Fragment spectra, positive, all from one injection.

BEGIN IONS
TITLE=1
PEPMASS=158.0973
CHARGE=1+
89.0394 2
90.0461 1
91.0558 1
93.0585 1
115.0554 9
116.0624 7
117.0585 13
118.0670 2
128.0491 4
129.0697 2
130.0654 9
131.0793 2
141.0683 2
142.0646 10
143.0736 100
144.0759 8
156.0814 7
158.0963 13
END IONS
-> Ion formula C11H12N+; adduct and structure open. Possibly formed in the source. Retention 1.7 min.
Peak assignments: 115.0554 = C9H7+; 117.0585 = C8H7N+•; 130.0654 = C9H8N+; 143.0736 = C10H9N+•; 158.0963 = precursor

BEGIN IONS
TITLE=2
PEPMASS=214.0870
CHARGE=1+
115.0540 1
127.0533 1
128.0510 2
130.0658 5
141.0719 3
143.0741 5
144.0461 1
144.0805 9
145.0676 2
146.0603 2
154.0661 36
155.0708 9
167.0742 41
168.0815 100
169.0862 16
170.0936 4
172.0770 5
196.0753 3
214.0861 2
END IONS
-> Ion formula C13H12NO2+; adduct and structure open. Retention 1.7 min.
Peak assignments: 130.0658 = C9H8N+; 154.0661 = C11H8N+; 167.0742 = C12H9N+•; 168.0815 = C12H10N+; 172.0770 = C11H10NO+; 214.0861 = precursor

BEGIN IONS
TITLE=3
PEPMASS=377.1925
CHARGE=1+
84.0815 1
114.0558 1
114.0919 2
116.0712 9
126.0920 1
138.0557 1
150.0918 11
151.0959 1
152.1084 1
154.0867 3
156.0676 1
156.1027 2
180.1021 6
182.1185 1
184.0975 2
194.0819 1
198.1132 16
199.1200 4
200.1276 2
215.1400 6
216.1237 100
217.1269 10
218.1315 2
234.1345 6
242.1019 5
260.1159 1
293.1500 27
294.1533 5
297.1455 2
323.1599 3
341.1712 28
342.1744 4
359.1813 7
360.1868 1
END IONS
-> Ion C16H29N2O8+, likely [M+H]+ of C16H28N2O8; structure open. Likely class: Carboxylic acids and derivatives. Retention 0.7 min.
Possible structures for C16H28N2O8 [M+H]+ (probability): CC(C)C(NCC(=O)C(O)C(O)C(O)CO)C(=O)N1CCCC1C(=O)O (in silico): 14%; not listed: 86%
Peak assignments: 116.0712 = C5H10NO2+; 150.0918 = C9H12NO+; 180.1021 = C10H14NO2+; 198.1132 = C10H16NO3+; 215.1400 = C10H19N2O3+; 216.1237 = C10H18NO4+; 234.1345 = C10H20NO5+; 293.1500 = C15H21N2O4+; 341.1712 = C16H25N2O6+; 359.1813 = C16H27N2O7+

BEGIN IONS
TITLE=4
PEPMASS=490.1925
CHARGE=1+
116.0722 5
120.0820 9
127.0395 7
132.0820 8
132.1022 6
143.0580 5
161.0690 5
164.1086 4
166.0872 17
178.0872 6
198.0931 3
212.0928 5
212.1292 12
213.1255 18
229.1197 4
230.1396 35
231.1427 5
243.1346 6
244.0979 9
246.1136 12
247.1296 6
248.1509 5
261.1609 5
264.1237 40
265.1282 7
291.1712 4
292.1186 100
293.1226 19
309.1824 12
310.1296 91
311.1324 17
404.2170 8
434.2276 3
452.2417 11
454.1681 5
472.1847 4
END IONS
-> Ion C21H32NO12+, likely [M+H]+ of C21H31NO12; structure open. Likely class: Carboxylic acids and derivatives. Retention 0.6 min.
Possible structures for C21H31NO12 [M+H]+ (probability): O=C(O)C(Cc1ccccc1)NCC1(O)OCC(O)C(OC2OC(CO)C(O)C(O)C2O)C1O: 24%; O=C(O)C(Cc1ccccc1)NCC1(O)OC(CO)C(OC2OC(CO)C(O)C(O)C2O)C1O (in silico): 6%; not listed: 70%
Peak assignments: 120.0820 = C8H10N+; 127.0395 = C6H7O3+; 132.0820 = C9H10N+; 132.1022 = C6H14NO2+; 166.0872 = C9H12NO2+; 178.0872 = C10H12NO2+; 212.0928 = C10H14NO4+; 212.1292 = C11H18NO3+; 230.1396 = C11H20NO4+; 244.0979 = C14H14NO3+; 246.1136 = C14H16NO3+; 248.1509 = C11H22NO5+; 264.1237 = C14H18NO4+; 292.1186 = C15H18NO5+; 310.1296 = C15H20NO6+

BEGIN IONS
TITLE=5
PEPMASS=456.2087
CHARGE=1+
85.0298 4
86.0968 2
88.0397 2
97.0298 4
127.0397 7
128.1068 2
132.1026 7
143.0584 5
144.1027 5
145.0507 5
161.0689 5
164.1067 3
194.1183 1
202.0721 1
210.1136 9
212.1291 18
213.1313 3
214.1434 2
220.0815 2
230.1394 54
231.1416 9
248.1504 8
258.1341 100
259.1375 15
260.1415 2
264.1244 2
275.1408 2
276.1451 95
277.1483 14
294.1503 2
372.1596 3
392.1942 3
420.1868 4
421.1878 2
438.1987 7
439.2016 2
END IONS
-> Ion C18H34NO12+, likely [M+H]+ of C18H33NO12; structure open. Retention 0.4 min.
Possible structures for C18H33NO12 [M+H]+ (probability): CC(C)CC(NCC1(O)OCC(O)C(OC2OC(CO)C(O)C(O)C2O)C1O)C(=O)O: 23%; CC(C)CC(NCC1(O)OC(CO)C(OC2OC(CO)C(O)C(O)C2O)C1O)C(=O)O: 13%; not listed: 64%
Peak assignments: 127.0397 = C6H7O3+; 132.1026 = C6H14NO2+; 144.1027 = C7H14NO2+; 145.0507 = C6H9O4+; 210.1136 = C11H16NO3+; 212.1291 = C11H18NO3+; 230.1394 = C11H20NO4+; 248.1504 = C11H22NO5+; 258.1341 = C12H20NO5+; 276.1451 = C12H22NO6+; 438.1987 = C18H32NO11+

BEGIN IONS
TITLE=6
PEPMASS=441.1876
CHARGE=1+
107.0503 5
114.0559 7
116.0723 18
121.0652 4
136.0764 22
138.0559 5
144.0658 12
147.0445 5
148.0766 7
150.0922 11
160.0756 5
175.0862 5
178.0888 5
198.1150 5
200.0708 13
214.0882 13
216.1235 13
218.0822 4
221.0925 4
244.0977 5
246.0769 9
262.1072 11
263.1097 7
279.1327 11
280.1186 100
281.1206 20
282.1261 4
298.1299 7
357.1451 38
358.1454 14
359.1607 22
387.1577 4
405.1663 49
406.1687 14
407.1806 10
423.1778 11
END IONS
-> Ion C20H29N2O9+, likely [M+H]+ of C20H28N2O9; structure open. Retention 0.6 min.
Possible structures for C20H28N2O9 [M+H]+ (probability): O=C(CNC(Cc1ccc(O)cc1)C(=O)N1CCCC1C(=O)O)C(O)C(O)C(O)CO (in silico): 7%; O=C(O)C1CCCN1C(=O)C(Cc1ccc(O)cc1)NCC1(O)OC(CO)C(O)C1O (in silico): 6%; not listed: 87%
Peak assignments: 107.0503 = C7H7O+; 114.0559 = C5H8NO2+; 121.0652 = C8H9O+; 136.0764 = C8H10NO+; 138.0559 = C7H8NO2+; 144.0658 = C6H10NO3+; 147.0445 = C9H7O2+; 148.0766 = C9H10NO+; 150.0922 = C9H12NO+; 160.0756 = C10H10NO+; 200.0708 = C12H10NO2+; 214.0882 = C13H12NO2+; 216.1235 = C10H18NO4+; 218.0822 = C12H12NO3+; 221.0925 = C11H13N2O3+; 244.0977 = C14H14NO3+; 246.0769 = C13H12NO4+; 262.1072 = C14H16NO4+; 280.1186 = C14H18NO5+; 298.1299 = C14H20NO6+; 357.1451 = C19H21N2O5+; 359.1607 = C19H23N2O5+; 387.1577 = C20H23N2O6+; 405.1663 = C20H25N2O7+; 423.1778 = C20H27N2O8+

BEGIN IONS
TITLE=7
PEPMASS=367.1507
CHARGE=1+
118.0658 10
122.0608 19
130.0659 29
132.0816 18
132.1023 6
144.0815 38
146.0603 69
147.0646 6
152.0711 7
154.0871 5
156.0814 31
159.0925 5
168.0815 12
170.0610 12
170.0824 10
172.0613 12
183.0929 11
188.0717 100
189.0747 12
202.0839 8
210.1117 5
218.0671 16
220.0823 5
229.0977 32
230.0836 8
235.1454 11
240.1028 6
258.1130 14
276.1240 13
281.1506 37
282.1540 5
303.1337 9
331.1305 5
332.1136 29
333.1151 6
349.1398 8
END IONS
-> Level 3: C17H22N2O7 | [M+H]+ | 1-beta-D-Glucopyranosyl-L-tryptophan or isomer | OC1C(O)C(O)C(CO)OC1n1cc(CC(N)C(=O)O)c2ccccc21. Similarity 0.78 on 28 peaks. Retention 0.7 min.
Peak assignments: 118.0658 = C8H8N+; 130.0659 = C9H8N+; 132.0816 = C9H10N+; 144.0815 = C10H10N+; 146.0603 = C9H8NO+; 156.0814 = C11H10N+; 159.0925 = C10H11N2+; 168.0815 = C12H10N+; 170.0610 = C11H8NO+; 172.0613 = C7H10NO4+; 183.0929 = C12H11N2+; 188.0717 = C11H10NO2+; 218.0671 = C8H12NO6+; 220.0823 = C8H14NO6+; 229.0977 = C13H13N2O2+; 230.0836 = C13H12NO3+; 240.1028 = C15H14NO2+; 258.1130 = C15H16NO3+; 276.1240 = C15H18NO4+; 303.1337 = C16H19N2O4+; 332.1136 = C17H18NO6+

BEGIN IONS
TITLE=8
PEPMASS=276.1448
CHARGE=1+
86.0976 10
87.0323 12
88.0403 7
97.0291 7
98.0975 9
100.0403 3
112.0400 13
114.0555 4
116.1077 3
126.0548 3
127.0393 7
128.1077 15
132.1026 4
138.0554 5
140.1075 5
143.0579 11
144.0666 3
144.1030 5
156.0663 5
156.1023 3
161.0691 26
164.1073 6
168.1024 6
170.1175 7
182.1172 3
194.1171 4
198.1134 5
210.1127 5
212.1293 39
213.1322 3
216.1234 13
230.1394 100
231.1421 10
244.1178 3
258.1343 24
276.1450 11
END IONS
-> Ion formula C12H22NO6+; adduct and structure open. Likely class: Carboxylic acids and derivatives. Retention 0.4 min.
Peak assignments: 86.0976 = C5H12N+; 88.0403 = C3H6NO2+; 97.0291 = C5H5O2+; 98.0975 = C6H12N+; 112.0400 = C5H6NO2+; 127.0393 = C6H7O3+; 128.1077 = C7H14NO+; 132.1026 = C6H14NO2+; 138.0554 = C7H8NO2+; 140.1075 = C8H14NO+; 144.1030 = C7H14NO2+; 156.0663 = C7H10NO3+; 164.1073 = C10H14NO+; 168.1024 = C9H14NO2+; 170.1175 = C9H16NO2+; 198.1134 = C10H16NO3+; 210.1127 = C11H16NO3+; 212.1293 = C11H18NO3+; 216.1234 = C10H18NO4+; 230.1394 = C11H20NO4+; 258.1343 = C12H20NO5+; 276.1450 = precursor

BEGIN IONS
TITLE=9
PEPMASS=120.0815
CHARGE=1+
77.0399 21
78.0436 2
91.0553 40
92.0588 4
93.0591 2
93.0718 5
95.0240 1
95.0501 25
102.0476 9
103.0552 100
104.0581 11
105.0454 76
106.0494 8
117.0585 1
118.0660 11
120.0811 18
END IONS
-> Ion formula C8H10N+; adduct and structure open. Retention 0.4 min.
Peak assignments: 77.0399 = C6H5+; 91.0553 = C7H7+; 103.0552 = C8H7+; 120.0811 = precursor

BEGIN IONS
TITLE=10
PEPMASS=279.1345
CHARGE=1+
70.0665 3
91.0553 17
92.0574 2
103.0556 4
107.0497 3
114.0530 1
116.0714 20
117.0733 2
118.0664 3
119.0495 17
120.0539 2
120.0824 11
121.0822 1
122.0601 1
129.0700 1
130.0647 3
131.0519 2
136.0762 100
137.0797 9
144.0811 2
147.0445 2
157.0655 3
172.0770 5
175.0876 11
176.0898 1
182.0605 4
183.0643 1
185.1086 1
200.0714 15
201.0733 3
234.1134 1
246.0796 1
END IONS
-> Tentative: tyrosyl-proline (C14H18N2O4, [M+H]+), NC(Cc1ccc(O)cc1)C(=O)N1CCCC1C(=O)O, or a close isomer. Compound class: Carboxylic acids and derivatives. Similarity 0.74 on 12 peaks. Retention 0.7 min.
Peak assignments: 91.0553 = C7H7+; 116.0714 = C5H10NO2+; 119.0495 = C8H7O+; 136.0762 = C8H10NO+; 144.0811 = C10H10N+; 147.0445 = C9H7O2+; 234.1134 = C13H16NO3+

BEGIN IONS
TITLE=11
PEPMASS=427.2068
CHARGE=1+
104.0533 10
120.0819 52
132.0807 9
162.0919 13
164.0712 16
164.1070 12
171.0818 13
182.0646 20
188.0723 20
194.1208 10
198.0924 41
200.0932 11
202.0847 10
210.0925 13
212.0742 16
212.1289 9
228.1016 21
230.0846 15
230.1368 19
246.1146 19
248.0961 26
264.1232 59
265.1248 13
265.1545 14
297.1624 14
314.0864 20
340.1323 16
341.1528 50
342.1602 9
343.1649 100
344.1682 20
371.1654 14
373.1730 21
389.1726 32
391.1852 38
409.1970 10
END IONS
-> Ion C20H31N2O8+, likely [M+H]+ of C20H30N2O8; structure open. Likely class: Carboxylic acids and derivatives. Retention 1.6 min.
Possible structures for C20H30N2O8 [M+H]+ (probability): CC(C)C(NC(=O)C(Cc1ccccc1)NCC(=O)C(O)C(O)C(O)CO)C(=O)O (in silico): 13%; not listed: 87%
Peak assignments: 120.0819 = C8H10N+; 132.0807 = C9H10N+; 162.0919 = C10H12NO+; 164.0712 = C9H10NO2+; 164.1070 = C10H14NO+; 171.0818 = C12H11O+; 188.0723 = C11H10NO2+; 198.0924 = C13H12NO+; 200.0932 = C9H14NO4+; 210.0925 = C14H12NO+; 212.1289 = C11H18NO3+; 228.1016 = C11H16O5+•; 230.0846 = C16H10N2+•; 246.1146 = C14H16NO3+; 264.1232 = C14H18NO4+; 265.1545 = C14H21N2O3+; 297.1624 = C18H21N2O2+; 340.1323 = C20H20O5+•; 341.1528 = C19H21N2O4+; 373.1730 = C17H27NO8+•; 409.1970 = C20H29N2O7+

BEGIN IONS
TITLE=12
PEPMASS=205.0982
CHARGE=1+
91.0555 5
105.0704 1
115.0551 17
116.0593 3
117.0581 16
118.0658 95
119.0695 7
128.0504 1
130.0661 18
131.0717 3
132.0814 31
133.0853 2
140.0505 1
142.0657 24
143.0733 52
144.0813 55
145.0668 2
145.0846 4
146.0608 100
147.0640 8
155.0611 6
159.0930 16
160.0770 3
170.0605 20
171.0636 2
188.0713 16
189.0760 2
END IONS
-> [M+H]+ of Tryptophan (C11H12N2O2); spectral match. NC(Cc1c[nH]c2ccccc12)C(=O)O. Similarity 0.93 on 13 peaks. Retention 0.8 min.
Peak assignments: 91.0555 = C7H7+; 115.0551 = C9H7+; 117.0581 = C8H7N+•; 118.0658 = C8H8N+ (*c1c[nH]c2ccccc12); 130.0661 = C9H8N+ indolylmethyl (quinolinium); 132.0814 = C9H10N+ (*Cc1c[nH]c2ccccc12); 142.0657 = C10H8N+; 143.0733 = C10H9N+•; 144.0813 = C10H10N+; 146.0608 = C9H8NO+; 159.0930 = C10H11N2+ tryptophan immonium; 170.0605 = C11H8NO+; 188.0713 = C11H10NO2+

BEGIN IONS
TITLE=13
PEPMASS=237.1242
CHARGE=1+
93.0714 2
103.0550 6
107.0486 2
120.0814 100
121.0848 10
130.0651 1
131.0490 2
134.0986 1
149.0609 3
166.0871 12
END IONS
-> Ion C12H17N2O3+, likely [M+H]+ of C12H16N2O3; structure open. Likely class: Carboxylic acids and derivatives. Retention 0.8 min.
Possible structures for C12H16N2O3 [M+H]+ (probability): 2-(ethylcarbamoylamino)-3-phenylpropanoic acid, CCNC(=O)NC(Cc1ccccc1)C(=O)O: 14%; Ala-phe, CC(N)C(=O)NC(Cc1ccccc1)C(=O)O: 11%; beta-Ala-Phe, NCCC(=O)NC(Cc1ccccc1)C(=O)O: 5%; not listed: 70%
Peak assignments: 103.0550 = C8H7+; 120.0814 = C8H10N+; 166.0871 = C9H12NO2+

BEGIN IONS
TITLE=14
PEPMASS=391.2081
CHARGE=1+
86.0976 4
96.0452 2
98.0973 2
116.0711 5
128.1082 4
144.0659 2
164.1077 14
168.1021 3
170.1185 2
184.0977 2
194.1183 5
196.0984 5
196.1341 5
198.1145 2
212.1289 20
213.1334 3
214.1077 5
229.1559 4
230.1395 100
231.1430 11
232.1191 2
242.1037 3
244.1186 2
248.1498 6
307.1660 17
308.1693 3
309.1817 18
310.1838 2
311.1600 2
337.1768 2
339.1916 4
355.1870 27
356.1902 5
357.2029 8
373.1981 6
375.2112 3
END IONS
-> Ion C17H31N2O8+, likely [M+H]+ of C17H30N2O8; structure open. Retention 0.7 min.
Possible structures for C17H30N2O8 [M+H]+ (probability): CC(C)CC(NCC(=O)C(O)C(O)C(O)CO)C(=O)N1CCCC1C(=O)O (in silico): 17%; CCC(C)C(NCC(=O)C(O)C(O)C(O)CO)C(=O)N1CCCC1C(=O)O (in silico): 3%; not listed: 80%
Peak assignments: 116.0711 = C5H10NO2+; 164.1077 = C10H14NO+; 194.1183 = C11H16NO2+; 196.0984 = C10H14NO3+; 196.1341 = C11H18NO2+; 212.1289 = C11H18NO3+; 214.1077 = C10H16NO4+; 229.1559 = C11H21N2O3+; 230.1395 = C11H20NO4+; 248.1498 = C11H22NO5+; 307.1660 = C16H23N2O4+; 309.1817 = C16H25N2O4+; 355.1870 = C17H27N2O6+; 373.1981 = C17H29N2O7+

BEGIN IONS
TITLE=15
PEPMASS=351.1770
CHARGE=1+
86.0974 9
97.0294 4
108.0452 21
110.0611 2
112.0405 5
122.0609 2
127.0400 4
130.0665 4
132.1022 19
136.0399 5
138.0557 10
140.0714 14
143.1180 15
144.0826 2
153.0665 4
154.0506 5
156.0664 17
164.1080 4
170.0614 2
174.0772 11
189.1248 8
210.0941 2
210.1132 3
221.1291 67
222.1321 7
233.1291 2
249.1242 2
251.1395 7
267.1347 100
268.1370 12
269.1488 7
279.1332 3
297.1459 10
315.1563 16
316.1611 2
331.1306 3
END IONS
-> Ion C14H27N2O8+, likely [M+H]+ of C14H26N2O8; structure open. Likely class: Carboxylic acids and derivatives. Retention 0.6 min.
Possible structures for C14H26N2O8 [M+H]+ (probability): CC(C)CC(NC(=O)CNCC(=O)C(O)C(O)C(O)CO)C(=O)O (in silico): 8%; CCC(C)C(NC(=O)CNCC(=O)C(O)C(O)C(O)CO)C(=O)O (in silico): 6%; not listed: 86%
Peak assignments: 86.0974 = C5H12N+; 97.0294 = C5H5O2+; 108.0452 = C6H6NO+; 112.0405 = C5H6NO2+; 127.0400 = C6H7O3+; 132.1022 = C6H14NO2+; 136.0399 = C7H6NO2+; 138.0557 = C7H8NO2+; 140.0714 = C7H10NO2+; 143.1180 = C7H15N2O+; 154.0506 = C7H8NO3+; 156.0664 = C7H10NO3+; 164.1080 = C10H14NO+; 174.0772 = C7H12NO4+; 189.1248 = C8H17N2O3+; 221.1291 = C12H17N2O2+; 251.1395 = C13H19N2O3+; 267.1347 = C13H19N2O4+; 297.1459 = C14H21N2O5+; 315.1563 = C14H23N2O6+

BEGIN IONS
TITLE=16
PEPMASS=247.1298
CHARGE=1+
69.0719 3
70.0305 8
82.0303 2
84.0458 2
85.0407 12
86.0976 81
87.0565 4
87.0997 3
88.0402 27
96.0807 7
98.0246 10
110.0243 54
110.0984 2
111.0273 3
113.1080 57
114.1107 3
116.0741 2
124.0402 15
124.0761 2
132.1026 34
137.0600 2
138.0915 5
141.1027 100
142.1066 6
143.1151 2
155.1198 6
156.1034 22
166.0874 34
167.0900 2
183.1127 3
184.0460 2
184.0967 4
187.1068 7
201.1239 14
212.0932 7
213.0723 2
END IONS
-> C10H18N2O5, [M+H]+: aspartylleucine or an isomer (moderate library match). CC(C)CC(NC(=O)C(N)CC(=O)O)C(=O)O. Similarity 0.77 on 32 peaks. Retention 0.6 min.
Peak assignments: 85.0407 = C3H5N2O+; 86.0976 = C5H12N+; 87.0565 = C3H7N2O+; 88.0402 = C3H6NO2+; 98.0246 = C4H4NO2+; 110.0243 = C5H4NO2+; 113.1080 = C6H13N2+; 124.0402 = C6H6NO2+; 132.1026 = C6H14NO2+; 141.1027 = C7H13N2O+; 156.1034 = C8H14NO2+; 166.0874 = C9H12NO2+; 183.1127 = C9H15N2O2+; 184.0967 = C9H14NO3+; 201.1239 = C9H17N2O3+; 212.0932 = C10H14NO4+

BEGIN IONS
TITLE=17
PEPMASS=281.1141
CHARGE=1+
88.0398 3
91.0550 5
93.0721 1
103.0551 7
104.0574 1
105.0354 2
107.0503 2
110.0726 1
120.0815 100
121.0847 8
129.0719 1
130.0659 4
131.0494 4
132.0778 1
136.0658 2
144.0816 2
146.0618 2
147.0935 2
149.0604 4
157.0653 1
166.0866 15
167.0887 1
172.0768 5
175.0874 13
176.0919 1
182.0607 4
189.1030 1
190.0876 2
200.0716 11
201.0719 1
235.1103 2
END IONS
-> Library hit: Asp-Phe; C13H16N2O5; [M+H]+; NC(CC(=O)O)C(O)=NC(Cc1ccccc1)C(=O)O. Belongs to Organic acids and derivatives / Carboxylic acids and derivatives. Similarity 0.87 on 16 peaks. Retention 1.0 min.
Peak assignments: 88.0398 = C3H6NO2+; 91.0550 = C7H7+ benzyl/tropylium; 103.0551 = C8H7+; 107.0503 = C7H7O+; 120.0815 = C8H10N+ phenylalanine immonium; 130.0659 = C9H8N+; 131.0494 = C9H7O+; 144.0816 = C10H10N+; 149.0604 = C9H9O2+ (*C(Cc1ccccc1)C(=O)O); 157.0653 = C11H9O+; 166.0866 = C9H12NO2+; 172.0768 = C11H10NO+; 175.0874 = C10H11N2O+; 182.0607 = C12H8NO+; 189.1030 = C11H13N2O+; 190.0876 = C11H12NO2+; 200.0716 = C12H10NO2+; 235.1103 = C12H15N2O3+

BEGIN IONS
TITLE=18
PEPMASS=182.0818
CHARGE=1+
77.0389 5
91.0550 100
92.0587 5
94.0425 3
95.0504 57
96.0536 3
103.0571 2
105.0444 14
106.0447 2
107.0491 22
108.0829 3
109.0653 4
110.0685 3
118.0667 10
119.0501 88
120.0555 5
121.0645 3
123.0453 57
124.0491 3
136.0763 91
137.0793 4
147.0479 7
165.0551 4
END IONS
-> Neutral formula C9H11NO3 ([M+H]+); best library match Tyrosine, SMILES NC(Cc1ccc(O)cc1)C(=O)O. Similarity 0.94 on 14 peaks. Retention 0.4 min.
Peak assignments: 77.0389 = C6H5+ phenyl; 91.0550 = C7H7+ benzyl/tropylium; 95.0504 = C6H7O+ (*c1ccc(O)cc1); 107.0491 = C7H7O+ hydroxybenzyl; 109.0653 = C7H9O+ (*Cc1ccc(O)cc1); 118.0667 = C8H8N+; 119.0501 = C8H7O+; 121.0645 = C8H9O+; 123.0453 = C7H7O2+; 136.0763 = C8H10NO+ tyrosine immonium; 165.0551 = C9H9O3+

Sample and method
Source given for the study: food metagenome
Mass spectrometer: maXis
Sample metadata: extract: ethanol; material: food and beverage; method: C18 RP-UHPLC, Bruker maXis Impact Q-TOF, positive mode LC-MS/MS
Study: Global Foodomics dataset 3500
Tags: food
